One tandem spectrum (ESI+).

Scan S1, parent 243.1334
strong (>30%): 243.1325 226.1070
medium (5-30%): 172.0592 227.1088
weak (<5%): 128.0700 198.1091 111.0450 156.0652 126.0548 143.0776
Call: Ion formula C11H19N2O4+; adduct and structure open. Retention 31 s.
Peak formulas, by exact mass: 126.0548 C6H8NO2+; 128.0700 C6H10NO2+; 156.0652 C7H10NO3+; 172.0592 C7H10NO4+; 226.1070 C11H16NO4+; 243.1325 C11H19N2O4+ precursor

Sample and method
Organism: Homo sapiens
Acquired on: maXis
Study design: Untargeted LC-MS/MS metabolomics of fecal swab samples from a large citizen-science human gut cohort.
Clinical group: unhealthy (not otherwise specified)
Extract: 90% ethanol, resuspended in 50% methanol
Material: feces
Title: AmericanGut3K dataset
Keywords: Fecal
